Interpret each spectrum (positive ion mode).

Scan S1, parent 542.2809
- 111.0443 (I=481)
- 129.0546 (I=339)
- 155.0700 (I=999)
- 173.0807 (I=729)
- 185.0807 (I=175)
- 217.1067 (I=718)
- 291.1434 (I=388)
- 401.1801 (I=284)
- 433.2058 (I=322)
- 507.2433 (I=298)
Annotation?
Ion C23H44NO13+, likely [M+NH4]+ of C23H40O13; structure open. Retention 3.2 min.
Peak formulas, by exact mass: m/z 507.2433 C23H39O12+ (loss of H2O + NH3) | m/z 433.2058 C20H33O10+ | m/z 291.1434 C13H23O7+ | m/z 217.1067 C10H17O5+ | m/z 185.0807 C9H13O4+ | m/z 173.0807 C8H13O4+ | m/z 129.0546 C6H9O3+ | m/z 111.0443 C6H7O2+

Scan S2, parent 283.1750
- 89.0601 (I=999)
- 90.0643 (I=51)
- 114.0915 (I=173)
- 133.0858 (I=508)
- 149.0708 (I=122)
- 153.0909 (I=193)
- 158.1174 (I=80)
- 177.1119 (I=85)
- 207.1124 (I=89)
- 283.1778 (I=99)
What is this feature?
Ion formula C12H27O7+; adduct and structure open. Class: Organooxygen compounds. Retention 1.6 min.
Peak formulas, by exact mass: m/z 283.1778 precursor | m/z 177.1119 C8H17O4+ | m/z 153.0909 C9H13O2+ | m/z 133.0858 C6H13O3+ | m/z 89.0601 C4H9O2+

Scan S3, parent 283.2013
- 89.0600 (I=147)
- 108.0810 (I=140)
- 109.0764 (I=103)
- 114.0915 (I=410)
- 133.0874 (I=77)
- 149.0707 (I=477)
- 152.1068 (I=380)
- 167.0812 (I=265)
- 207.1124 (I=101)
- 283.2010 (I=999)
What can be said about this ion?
Formula C15H26N2O3 ([M+H]+), rings plus double bonds: 4. No structure assigned. Retention 2.0 min.
Peak formulas, by exact mass: m/z 283.2010 precursor | m/z 167.0812 C8H11N2O2+ | m/z 152.1068 C9H14NO+ | m/z 149.0707 C8H9N2O+ | m/z 114.0915 C6H12NO+ | m/z 109.0764 C6H9N2+ | m/z 108.0810 C7H10N+

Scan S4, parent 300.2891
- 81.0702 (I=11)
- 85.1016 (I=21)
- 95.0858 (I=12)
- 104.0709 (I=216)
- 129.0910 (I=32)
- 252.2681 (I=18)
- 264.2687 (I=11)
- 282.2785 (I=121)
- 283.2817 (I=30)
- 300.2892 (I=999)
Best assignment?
Ion C18H38NO2+, likely [M+H]+ of C18H37NO2; structure open. Retention 5.7 min.
Peak formulas, by exact mass: m/z 300.2892 precursor | m/z 282.2785 C18H36NO+ (loss of H2O) | m/z 264.2687 C18H34N+ (loss of 2 H2O) | m/z 252.2681 C17H34N+ (loss of CH4O2) | m/z 129.0910 C7H13O2+ | m/z 104.0709 C4H10NO2+ | m/z 95.0858 C7H11+ | m/z 85.1016 C6H13+ | m/z 81.0702 C6H9+

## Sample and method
Organism or sample type: Homo sapiens
Instrument: Q Exactive
Preparation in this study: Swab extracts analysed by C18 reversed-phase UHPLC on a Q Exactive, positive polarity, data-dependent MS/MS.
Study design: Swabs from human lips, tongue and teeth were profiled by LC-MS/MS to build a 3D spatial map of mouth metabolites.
Material: mouth swab
Method: C18 RP-UHPLC, Q Exactive, positive mode
Title: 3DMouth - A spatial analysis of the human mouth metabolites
Keywords: Human, Swab, Mouth, Teeth
